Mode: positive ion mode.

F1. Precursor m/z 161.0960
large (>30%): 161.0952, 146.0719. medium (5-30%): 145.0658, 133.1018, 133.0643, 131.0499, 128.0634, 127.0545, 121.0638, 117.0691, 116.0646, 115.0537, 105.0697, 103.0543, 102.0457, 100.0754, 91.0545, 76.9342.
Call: Composition C11H13O+; not identified further. tR 11.3 min.
Peaks: 91.0545: C7H7+ (loss of C4H6O); 102.0457: C8H6+•; 103.0543: C8H7+ (loss of C3H6O); 105.0697: C8H9+ (loss of C3H4O); 115.0537: C9H7+ (loss of C2H6O); 117.0691: C9H9+ (loss of C2H4O); 127.0545: C10H7+ (loss of CH6O); 131.0499: C9H7O+ (loss of C2H6); 133.0643: C9H9O+ (loss of C2H4); 133.1018: C10H13+ (loss of CO); 145.0658: C10H9O+ (loss of CH4); 146.0719: C10H10O+•; 161.0952: C11H13O+ precursor

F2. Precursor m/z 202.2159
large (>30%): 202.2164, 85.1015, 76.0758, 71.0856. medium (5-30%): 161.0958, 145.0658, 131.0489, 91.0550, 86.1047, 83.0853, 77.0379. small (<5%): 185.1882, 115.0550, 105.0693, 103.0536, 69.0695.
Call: C12H28NO+; most likely C12H27NO as [M+H]+. No structure assigned. tR 11.3 min.
Peaks: 69.0695: C5H9+ (loss of C7H19NO); 71.0856: C5H11+ (loss of C7H17NO); 76.0758: C3H10NO+ (loss of C9H18); 83.0853: C6H11+ (loss of C6H17NO); 85.1015: C6H13+ (loss of C6H15NO); 202.2164: C12H28NO+ precursor

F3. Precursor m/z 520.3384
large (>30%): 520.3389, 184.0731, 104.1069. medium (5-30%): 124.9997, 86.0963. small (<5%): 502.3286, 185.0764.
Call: lysophosphatidylcholine; LPC 18:2; C26H50NO7P; [M+H]+. Double-bond position and branching are not determined. tR 11.2 min.
Peaks: 86.0963: C5H12N+; 104.1069: C5H14NO+; 124.9997: C2H6O4P+; 184.0731: C5H15NO4P+; 502.3286: C26H49NO6P+ (loss of H2O); 520.3389: C26H51NO7P+ precursor

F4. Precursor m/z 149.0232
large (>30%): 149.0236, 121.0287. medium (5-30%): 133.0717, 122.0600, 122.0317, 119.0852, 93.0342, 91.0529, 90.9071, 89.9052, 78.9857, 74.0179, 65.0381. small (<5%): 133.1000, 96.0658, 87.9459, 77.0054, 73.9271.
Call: Composition C8H5O3+; not identified further. tR 11.5 min.
Peaks: 65.0381: C5H5+ (loss of C3O3); 93.0342: C6H5O+ (loss of C2O2); 121.0287: C7H5O2+ (loss of CO); 149.0236: C8H5O3+ precursor

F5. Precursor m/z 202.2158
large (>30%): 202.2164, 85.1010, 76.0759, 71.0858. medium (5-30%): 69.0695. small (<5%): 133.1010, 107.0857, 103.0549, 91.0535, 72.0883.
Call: C12H28NO+; most likely C12H27NO as [M+H]+. No structure assigned. tR 11.2 min.
Peaks: 69.0695: C5H9+ (loss of C7H19NO); 71.0858: C5H11+ (loss of C7H17NO); 76.0759: C3H10NO+ (loss of C9H18); 85.1010: C6H13+ (loss of C6H15NO); 202.2164: C12H28NO+ precursor

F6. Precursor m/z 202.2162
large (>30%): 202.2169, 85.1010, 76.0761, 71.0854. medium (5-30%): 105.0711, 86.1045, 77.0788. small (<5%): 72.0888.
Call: C12H28NO+; most likely C12H27NO as [M+H]+. No structure assigned. tR 11.5 min.
Peaks: 71.0854: C5H11+ (loss of C7H17NO); 76.0761: C3H10NO+ (loss of C9H18); 85.1010: C6H13+ (loss of C6H15NO); 202.2169: C12H28NO+ precursor

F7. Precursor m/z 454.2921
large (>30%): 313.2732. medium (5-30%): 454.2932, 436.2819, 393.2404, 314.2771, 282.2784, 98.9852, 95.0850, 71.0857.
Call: Lipid: LPE 16:0 (C21H44NO7P, [M+H]+). tR 11.3 min.
Peaks: 71.0857: C5H11+; 95.0850: C7H11+; 98.9852: H4O4P+; 282.2784: C18H36NO+ (loss of C3H9O6P); 313.2732: C19H37O3+ (loss of C2H8NO4P); 393.2404: C19H38O6P+ (loss of C2H7NO); 436.2819: C21H43NO6P+ (loss of H2O); 454.2932: C21H45NO7P+ precursor

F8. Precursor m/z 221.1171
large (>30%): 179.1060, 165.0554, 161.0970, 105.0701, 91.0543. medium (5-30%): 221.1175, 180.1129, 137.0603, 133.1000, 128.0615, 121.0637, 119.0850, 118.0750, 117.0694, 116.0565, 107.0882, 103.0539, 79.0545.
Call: Composition C13H17O3+; not identified further. tR 11.0 min.
Peaks: 79.0545: C6H7+ (loss of C7H10O3); 91.0543: C7H7+ (loss of C6H10O3); 103.0539: C8H7+ (loss of C5H10O3); 105.0701: C8H9+ (loss of C5H8O3); 117.0694: C9H9+ (loss of C4H8O3); 119.0850: C9H11+ (loss of C4H6O3); 128.0615: C10H8+•; 137.0603: C8H9O2+ (loss of C5H8O); 161.0970: C11H13O+ (loss of C2H4O2); 165.0554: C9H9O3+ (loss of C4H8); 179.1060: C11H15O2+ (loss of C2H2O); 221.1175: C13H17O3+ precursor

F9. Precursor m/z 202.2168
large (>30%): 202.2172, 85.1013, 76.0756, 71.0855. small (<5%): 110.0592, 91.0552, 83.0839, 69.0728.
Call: C12H28NO+; most likely C12H27NO as [M+H]+. No structure assigned. tR 10.7 min.
Peaks: 71.0855: C5H11+ (loss of C7H17NO); 76.0756: C3H10NO+ (loss of C9H18); 85.1013: C6H13+ (loss of C6H15NO); 202.2172: C12H28NO+ precursor

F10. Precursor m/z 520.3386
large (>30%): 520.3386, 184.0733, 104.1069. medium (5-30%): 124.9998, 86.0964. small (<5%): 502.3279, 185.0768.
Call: lysophosphatidylcholine; LPC 18:2; C26H50NO7P; [M+H]+. tR 11.1 min.
Peaks: 86.0964: C5H12N+; 104.1069: C5H14NO+; 124.9998: C2H6O4P+; 184.0733: C5H15NO4P+; 502.3279: C26H49NO6P+ (loss of H2O); 520.3386: C26H51NO7P+ precursor

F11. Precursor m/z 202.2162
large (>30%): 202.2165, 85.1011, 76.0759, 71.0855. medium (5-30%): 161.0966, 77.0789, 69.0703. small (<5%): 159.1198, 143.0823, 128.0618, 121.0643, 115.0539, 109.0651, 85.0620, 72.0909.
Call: C12H28NO+; most likely C12H27NO as [M+H]+. No structure assigned. tR 11.4 min.
Peaks: 69.0703: C5H9+ (loss of C7H19NO); 71.0855: C5H11+ (loss of C7H17NO); 76.0759: C3H10NO+ (loss of C9H18); 85.1011: C6H13+ (loss of C6H15NO); 202.2165: C12H28NO+ precursor

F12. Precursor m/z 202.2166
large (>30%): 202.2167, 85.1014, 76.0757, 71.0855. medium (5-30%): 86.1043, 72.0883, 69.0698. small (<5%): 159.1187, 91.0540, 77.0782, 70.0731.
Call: C12H28NO+; most likely C12H27NO as [M+H]+. No structure assigned. tR 11.2 min.
Peaks: 69.0698: C5H9+ (loss of C7H19NO); 71.0855: C5H11+ (loss of C7H17NO); 76.0757: C3H10NO+ (loss of C9H18); 85.1014: C6H13+ (loss of C6H15NO); 202.2167: C12H28NO+ precursor

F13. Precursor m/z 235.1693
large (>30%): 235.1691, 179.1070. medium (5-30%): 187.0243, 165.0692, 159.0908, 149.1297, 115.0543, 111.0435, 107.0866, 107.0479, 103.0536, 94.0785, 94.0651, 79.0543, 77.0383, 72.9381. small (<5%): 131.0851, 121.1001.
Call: Composition C15H23O2+; not identified further. tR 11.0 min.
Peaks: 77.0383: C6H5+ (loss of C9H18O2); 79.0543: C6H7+ (loss of C9H16O2); 103.0536: C8H7+ (loss of C7H16O2); 107.0866: C8H11+ (loss of C7H12O2); 111.0435: C6H7O2+ (loss of C9H16); 115.0543: C9H7+ (loss of C6H16O2); 131.0851: C10H11+ (loss of C5H12O2); 179.1070: C11H15O2+ (loss of C4H8); 235.1691: C15H23O2+ precursor

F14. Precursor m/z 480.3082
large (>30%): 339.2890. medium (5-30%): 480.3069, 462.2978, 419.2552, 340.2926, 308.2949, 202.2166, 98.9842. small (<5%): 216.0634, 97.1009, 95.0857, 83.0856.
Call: Fragments are those of a lysophosphatidylethanolamine. Mass fits LPE 18:1, C23H46NO7P, as [M+H]+. tR 11.6 min.
Peaks: 83.0856: C6H11+; 95.0857: C7H11+; 97.1009: C7H13+; 98.9842: H4O4P+; 202.2166: C12H28NO+; 216.0634: C5H15NO6P+; 308.2949: C20H38NO+ (loss of C3H9O6P); 339.2890: C21H39O3+ (loss of C2H8NO4P); 419.2552: C21H40O6P+ (loss of C2H7NO); 462.2978: C23H45NO6P+ (loss of H2O); 480.3069: C23H47NO7P+ precursor

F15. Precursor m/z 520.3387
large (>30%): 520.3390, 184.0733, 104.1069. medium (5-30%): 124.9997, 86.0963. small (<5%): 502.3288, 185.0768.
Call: Fragments are those of a lysophosphatidylcholine. Mass fits LPC 18:2, C26H50NO7P, as [M+H]+. tR 11.1 min.
Peaks: 86.0963: C5H12N+; 104.1069: C5H14NO+; 124.9997: C2H6O4P+; 184.0733: C5H15NO4P+; 502.3288: C26H49NO6P+ (loss of H2O); 520.3390: C26H51NO7P+ precursor

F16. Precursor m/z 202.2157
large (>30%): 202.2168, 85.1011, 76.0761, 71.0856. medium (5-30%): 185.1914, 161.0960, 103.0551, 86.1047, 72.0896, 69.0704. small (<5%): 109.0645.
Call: C12H28NO+; most likely C12H27NO as [M+H]+. No structure assigned. tR 11.4 min.
Peaks: 69.0704: C5H9+ (loss of C7H19NO); 71.0856: C5H11+ (loss of C7H17NO); 76.0761: C3H10NO+ (loss of C9H18); 85.1011: C6H13+ (loss of C6H15NO); 202.2168: C12H28NO+ precursor

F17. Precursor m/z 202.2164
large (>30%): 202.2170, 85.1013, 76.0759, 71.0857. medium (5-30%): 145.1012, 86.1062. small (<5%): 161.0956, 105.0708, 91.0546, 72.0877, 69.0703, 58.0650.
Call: C12H28NO+; most likely C12H27NO as [M+H]+. No structure assigned. tR 10.8 min.
Peaks: 58.0650: C3H8N+ (loss of C9H20O); 69.0703: C5H9+ (loss of C7H19NO); 71.0857: C5H11+ (loss of C7H17NO); 76.0759: C3H10NO+ (loss of C9H18); 85.1013: C6H13+ (loss of C6H15NO); 202.2170: C12H28NO+ precursor

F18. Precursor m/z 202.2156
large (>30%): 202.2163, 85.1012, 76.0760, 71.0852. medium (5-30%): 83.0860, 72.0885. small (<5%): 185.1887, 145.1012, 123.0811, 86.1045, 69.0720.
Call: C12H28NO+; most likely C12H27NO as [M+H]+. No structure assigned. tR 11.0 min.
Peaks: 71.0852: C5H11+ (loss of C7H17NO); 76.0760: C3H10NO+ (loss of C9H18); 83.0860: C6H11+ (loss of C6H17NO); 85.1012: C6H13+ (loss of C6H15NO); 202.2163: C12H28NO+ precursor

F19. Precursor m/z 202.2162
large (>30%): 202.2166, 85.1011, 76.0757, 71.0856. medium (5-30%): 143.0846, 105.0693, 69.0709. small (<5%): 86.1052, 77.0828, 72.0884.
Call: C12H28NO+; most likely C12H27NO as [M+H]+. No structure assigned. tR 11.0 min.
Peaks: 69.0709: C5H9+ (loss of C7H19NO); 71.0856: C5H11+ (loss of C7H17NO); 76.0757: C3H10NO+ (loss of C9H18); 85.1011: C6H13+ (loss of C6H15NO); 202.2166: C12H28NO+ precursor

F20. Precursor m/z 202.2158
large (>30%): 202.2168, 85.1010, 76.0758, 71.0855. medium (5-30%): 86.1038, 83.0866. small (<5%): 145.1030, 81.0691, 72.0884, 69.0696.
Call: C12H28NO+; most likely C12H27NO as [M+H]+. No structure assigned. tR 11.2 min.
Peaks: 69.0696: C5H9+ (loss of C7H19NO); 71.0855: C5H11+ (loss of C7H17NO); 76.0758: C3H10NO+ (loss of C9H18); 81.0691: C6H9+ (loss of C6H19NO); 83.0866: C6H11+ (loss of C6H17NO); 85.1010: C6H13+ (loss of C6H15NO); 202.2168: C12H28NO+ precursor

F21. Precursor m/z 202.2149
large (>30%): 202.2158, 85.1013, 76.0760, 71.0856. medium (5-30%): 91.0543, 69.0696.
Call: C12H28NO+; most likely C12H27NO as [M+H]+. No structure assigned. tR 11.5 min.
Peaks: 69.0696: C5H9+ (loss of C7H19NO); 71.0856: C5H11+ (loss of C7H17NO); 76.0760: C3H10NO+ (loss of C9H18); 85.1013: C6H13+ (loss of C6H15NO); 202.2158: C12H28NO+ precursor

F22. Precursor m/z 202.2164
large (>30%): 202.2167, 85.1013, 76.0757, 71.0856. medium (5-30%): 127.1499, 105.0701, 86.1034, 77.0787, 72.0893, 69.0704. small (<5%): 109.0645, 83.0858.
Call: C12H28NO+; most likely C12H27NO as [M+H]+. No structure assigned. tR 11.2 min.
Peaks: 69.0704: C5H9+ (loss of C7H19NO); 71.0856: C5H11+ (loss of C7H17NO); 76.0757: C3H10NO+ (loss of C9H18); 83.0858: C6H11+ (loss of C6H17NO); 85.1013: C6H13+ (loss of C6H15NO); 202.2167: C12H28NO+ precursor

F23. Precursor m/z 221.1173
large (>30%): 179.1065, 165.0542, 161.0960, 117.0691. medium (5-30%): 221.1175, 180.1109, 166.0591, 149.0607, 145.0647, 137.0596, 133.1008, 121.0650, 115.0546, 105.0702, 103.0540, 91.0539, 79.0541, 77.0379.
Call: C13H17O3+; most likely C13H16O3 as [M+H]+. No structure assigned. tR 11.1 min.
Peaks: 77.0379: C6H5+ (loss of C7H12O3); 79.0541: C6H7+ (loss of C7H10O3); 91.0539: C7H7+ (loss of C6H10O3); 103.0540: C8H7+ (loss of C5H10O3); 105.0702: C8H9+ (loss of C5H8O3); 115.0546: C9H7+ (loss of C4H10O3); 117.0691: C9H9+ (loss of C4H8O3); 121.0650: C8H9O+ (loss of C5H8O2); 133.1008: C10H13+ (loss of C3H4O3); 137.0596: C8H9O2+ (loss of C5H8O); 145.0647: C10H9O+ (loss of C3H8O2); 149.0607: C9H9O2+ (loss of C4H8O); 161.0960: C11H13O+ (loss of C2H4O2); 165.0542: C9H9O3+ (loss of C4H8); 179.1065: C11H15O2+ (loss of C2H2O); 221.1175: C13H17O3+ precursor

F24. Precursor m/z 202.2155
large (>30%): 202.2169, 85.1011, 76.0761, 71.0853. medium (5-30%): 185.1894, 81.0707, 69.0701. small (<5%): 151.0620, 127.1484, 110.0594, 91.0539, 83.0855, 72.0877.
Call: C12H28NO+; most likely C12H27NO as [M+H]+. No structure assigned. tR 10.9 min.
Peaks: 69.0701: C5H9+ (loss of C7H19NO); 71.0853: C5H11+ (loss of C7H17NO); 76.0761: C3H10NO+ (loss of C9H18); 81.0707: C6H9+ (loss of C6H19NO); 83.0855: C6H11+ (loss of C6H17NO); 85.1011: C6H13+ (loss of C6H15NO); 127.1484: C9H19+ (loss of C3H9NO); 185.1894: C12H25O+ (loss of NH3); 202.2169: C12H28NO+ precursor

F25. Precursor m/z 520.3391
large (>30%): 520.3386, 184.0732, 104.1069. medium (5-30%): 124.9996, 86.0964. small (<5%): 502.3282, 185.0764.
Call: Level 3: LPC 18:2 | C26H50NO7P | [M+H]+. The chain is known only by its carbons and double bonds. tR 11.1 min.
Peaks: 86.0964: C5H12N+; 104.1069: C5H14NO+; 124.9996: C2H6O4P+; 184.0732: C5H15NO4P+; 502.3282: C26H49NO6P+ (loss of H2O); 520.3386: C26H51NO7P+ precursor

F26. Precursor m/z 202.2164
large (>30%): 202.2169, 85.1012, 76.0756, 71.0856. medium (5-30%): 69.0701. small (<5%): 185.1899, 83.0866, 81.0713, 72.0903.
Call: C12H28NO+; most likely C12H27NO as [M+H]+. No structure assigned. tR 11.4 min.
Peaks: 69.0701: C5H9+ (loss of C7H19NO); 71.0856: C5H11+ (loss of C7H17NO); 76.0756: C3H10NO+ (loss of C9H18); 85.1012: C6H13+ (loss of C6H15NO); 185.1899: C12H25O+ (loss of NH3); 202.2169: C12H28NO+ precursor

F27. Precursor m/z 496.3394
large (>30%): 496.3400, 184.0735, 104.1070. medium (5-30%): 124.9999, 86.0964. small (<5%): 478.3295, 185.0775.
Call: LPC 16:0, C24H50NO7P, [M+H]+; lysophosphatidylcholine by its class-specific fragments. tR 11.7 min.
Peaks: 86.0964: C5H12N+; 104.1070: C5H14NO+; 124.9999: C2H6O4P+; 184.0735: C5H15NO4P+; 478.3295: C24H49NO6P+ (loss of H2O); 496.3400: C24H51NO7P+ precursor

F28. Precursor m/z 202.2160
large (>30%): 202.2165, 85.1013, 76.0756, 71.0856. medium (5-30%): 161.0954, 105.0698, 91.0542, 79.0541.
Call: C12H28NO+; most likely C12H27NO as [M+H]+. No structure assigned. tR 11.4 min.
Peaks: 71.0856: C5H11+ (loss of C7H17NO); 76.0756: C3H10NO+ (loss of C9H18); 85.1013: C6H13+ (loss of C6H15NO); 202.2165: C12H28NO+ precursor

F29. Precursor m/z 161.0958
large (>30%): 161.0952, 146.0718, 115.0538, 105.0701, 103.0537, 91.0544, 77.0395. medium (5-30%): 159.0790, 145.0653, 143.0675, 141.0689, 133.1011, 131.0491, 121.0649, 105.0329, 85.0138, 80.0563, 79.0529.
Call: Composition C11H13O+; not identified further. tR 11.3 min.
Peaks: 77.0395: C6H5+ (loss of C5H8O); 91.0544: C7H7+ (loss of C4H6O); 103.0537: C8H7+ (loss of C3H6O); 105.0329: C7H5O+ (loss of C4H8); 105.0701: C8H9+ (loss of C3H4O); 115.0538: C9H7+ (loss of C2H6O); 121.0649: C8H9O+ (loss of C3H4); 131.0491: C9H7O+ (loss of C2H6); 133.1011: C10H13+ (loss of CO); 145.0653: C10H9O+ (loss of CH4); 146.0718: C10H10O+•; 161.0952: C11H13O+ precursor

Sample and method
Organism: Talaromyces amestolkiae
Instrument: impact II
Preparation in this study: Fungal extracts analyzed on a Bruker Impact II QTOF mass spectrometer.
Material: fungal extract
Project: Set of Amazonian fungal strains part 3
